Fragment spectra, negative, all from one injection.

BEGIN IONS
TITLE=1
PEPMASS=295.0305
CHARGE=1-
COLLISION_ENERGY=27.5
71.0139 17 C3H3O2-
75.0088 72 C2H3O3-
88.9881 9 C2HO4-
99.0088 15 C4H3O3- (loss of C5H8O8)
103.0037 100 C3H3O4- (loss of C6H8O7)
111.0088 20 C5H3O3- (loss of C4H8O8)
112.9882 41 C4HO4- (loss of C5H10O7)
129.0190 11 C5H5O4- (loss of C4H6O7)
142.9985 13 C5H3O5- (loss of C4H8O6)
173.0094 26 C6H5O6- (loss of C3H6O5)
END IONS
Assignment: Likely formula C9H12O11 ([M-H]-, ion C9H11O11-). Estimated probability 0.82.

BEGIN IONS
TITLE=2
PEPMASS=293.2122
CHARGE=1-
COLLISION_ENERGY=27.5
57.0344 1 C3H5O-
59.0138 1 C2H3O2-
85.0296 1 C4H5O2-
96.9599 2
165.1281 3 C11H17O- (loss of C7H12O2)
220.1477 2 C14H20O2-•
221.1543 4 C14H21O2- (loss of C4H8O)
236.1058 2
275.2016 1 C18H27O2- (loss of H2O)
293.2121 100 precursor
END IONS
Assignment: Ion formula C18H29O3-; adduct and structure open. Class: Fatty Acyls. Estimated probability 1.00.

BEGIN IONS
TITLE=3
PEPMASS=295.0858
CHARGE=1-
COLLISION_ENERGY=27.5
59.0137 14 C2H3O2-
71.0137 2
79.9574 37
95.9522 8
96.9601 60 HO4S- (loss of C11H18O3)
110.9758 100 CH3O4S- (loss of C10H16O3)
207.0693 4
235.0635 2
295.0859 72 precursor
END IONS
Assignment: Tentative composition C11H19O7S-. Estimated probability 0.61.

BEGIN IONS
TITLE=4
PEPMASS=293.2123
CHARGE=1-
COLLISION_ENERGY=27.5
59.0137 2 C2H3O2-
96.9602 2
125.0973 3 C8H13O- (loss of C10H16O2)
149.0972 2 C10H13O- (loss of C8H16O2)
185.1183 7 C10H17O3- (loss of C8H12)
197.1177 2
220.1464 3 C14H20O2-•
221.1547 5 C14H21O2- (loss of C4H8O)
236.1054 4
293.2121 100 precursor
END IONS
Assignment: Ion formula C18H29O3-; adduct and structure open. Estimated probability 1.00.

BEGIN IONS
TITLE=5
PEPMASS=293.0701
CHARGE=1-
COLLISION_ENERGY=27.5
79.9573 13
80.9652 6 HO3S-
96.9601 100 HO4S- (loss of C11H16O3)
133.0295 2
145.0294 2
161.0243 6 C9H5O3- (loss of C2H12O4S)
213.1131 22 C11H17O4- (loss of SO3)
293.0700 79 precursor
END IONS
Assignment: Likely formula C11H18O7S ([M-H]-, ion C11H17O7S-). Estimated probability 0.98.

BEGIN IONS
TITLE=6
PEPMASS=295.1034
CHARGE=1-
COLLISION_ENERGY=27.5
58.0060 3
59.0138 84 C2H3O2-
71.0138 38 C3H3O2-
85.0295 8 C4H5O2-
89.0245 48 C3H5O3-
95.0141 4 C5H3O2-
101.0244 24 C4H5O3- (loss of C7H14O6)
113.0245 15 C5H5O3- (loss of C6H14O6)
119.0350 19 C4H7O4- (loss of C7H12O5)
295.1034 100 precursor
END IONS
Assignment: Likely formula C11H20O9 ([M-H]-, ion C11H19O9-). Estimated probability 0.99.

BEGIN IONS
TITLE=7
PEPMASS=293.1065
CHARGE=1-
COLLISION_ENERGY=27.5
96.9601 100 HO4S- (loss of C12H20O2)
110.9758 6 CH3O4S- (loss of C11H18O2)
293.1065 48 precursor
END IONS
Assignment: Likely formula C12H22O6S ([M-H]-, ion C12H21O6S-). Estimated probability 0.91.
Structure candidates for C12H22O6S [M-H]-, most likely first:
- 4,7-dioxododecyl hydrogen sulfate, CCCCCC(=O)CCC(=O)CCCOS(=O)(=O)O 8%
- (3,4-dimethyl-4-sulfooxyhexyl) 2-methylprop-2-enoate, C=C(C)C(=O)OCCC(C)C(C)(CC)OS(=O)(=O)O 6%
- CC1CCC(O)C2(C)CC(O)CCC12OS(=O)(=O)O (in silico) 3%
- something else 83%

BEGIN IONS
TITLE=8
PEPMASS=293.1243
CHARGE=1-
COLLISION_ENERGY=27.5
59.0138 100 C2H3O2-
71.0138 51 C3H3O2-
72.9930 5 C2HO3-
85.0296 18 C4H5O2-
89.0244 67 C3H5O3-
101.0244 35 C4H5O3- (loss of C8H16O5)
113.0244 21 C5H5O3- (loss of C7H16O5)
119.0350 33 C4H7O4- (loss of C8H14O4)
131.0712 7 C6H11O3- (loss of C6H10O5)
293.1241 58 precursor
END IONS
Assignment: Likely formula C12H22O8 ([M-H]-, ion C12H21O8-). Estimated probability 0.98.

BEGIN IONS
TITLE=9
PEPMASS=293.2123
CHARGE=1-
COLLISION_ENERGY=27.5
57.0345 5 C3H5O-
59.0139 2 C2H3O2-
97.0658 1
113.0973 20 C7H13O- (loss of C11H16O2)
139.1129 2 C9H15O- (loss of C9H14O2)
167.1078 2 C10H15O2- (loss of C8H14O)
179.1071 2
195.1392 3 C12H19O2- (loss of C6H10O)
249.2218 3
293.2122 100 precursor
END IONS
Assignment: [M-H]- of C18H30O3. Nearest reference: FA 18:3;O; the fit is partial.

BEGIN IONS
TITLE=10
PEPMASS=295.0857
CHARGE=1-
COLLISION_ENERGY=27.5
59.0138 4
79.9574 2
80.9652 4
85.0295 8 C4H5O2-
96.9601 100 HO4S- (loss of C11H18O3)
169.1239 2
209.0489 3
215.1288 13 C11H19O4- (loss of SO3)
295.0857 74 precursor
END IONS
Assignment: Likely formula C11H20O7S ([M-H]-, ion C11H19O7S-). Estimated probability 0.90.

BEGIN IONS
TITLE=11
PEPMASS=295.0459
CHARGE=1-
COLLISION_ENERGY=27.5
59.0138 13 C2H3O2-
71.0138 4 C3H3O2-
87.0088 7 C3H3O3-
103.0038 3
112.9881 8 C4HO4- (loss of C9H10O4)
119.0503 54 C8H7O- (loss of C5H4O7)
133.0142 3
163.0401 100 C9H7O3- (loss of C4H4O5)
164.0437 5
295.0476 3 precursor
END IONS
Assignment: Likely formula C13H12O8 ([M-H]-, ion C13H11O8-). Estimated probability 0.99.
Structure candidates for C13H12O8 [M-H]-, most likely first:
- Coutaric acid, O=C(C=Cc1ccc(O)cc1)OC(C(=O)O)C(O)C(=O)O 46%
- O=C(C=Cc1ccc(O)cc1)OC(=O)C(O)C(O)C(=O)O 5%
- something else 49%

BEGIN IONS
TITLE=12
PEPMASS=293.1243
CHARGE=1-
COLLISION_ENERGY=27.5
59.0138 40 C2H3O2-
71.0138 23 C3H3O2-
85.0295 65 C4H5O2-
85.0659 9 C5H9O-
89.0244 19 C3H5O3-
101.0245 15 C4H5O3- (loss of C8H16O5)
131.0714 40 C6H11O3- (loss of C6H10O5)
145.0296 24 C9H5O2- (loss of C3H16O6)
147.0300 30 C5H7O5- (loss of C7H14O3)
293.1242 100 precursor
END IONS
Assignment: Likely formula C12H22O8 ([M-H]-, ion C12H21O8-). Estimated probability 0.99.

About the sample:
Source given for the study: Begonia cucullata
Acquired on: Q Exactive
Dataset: Reference metabolome of Begonia cucullata, several tissues, redundant spectra removed
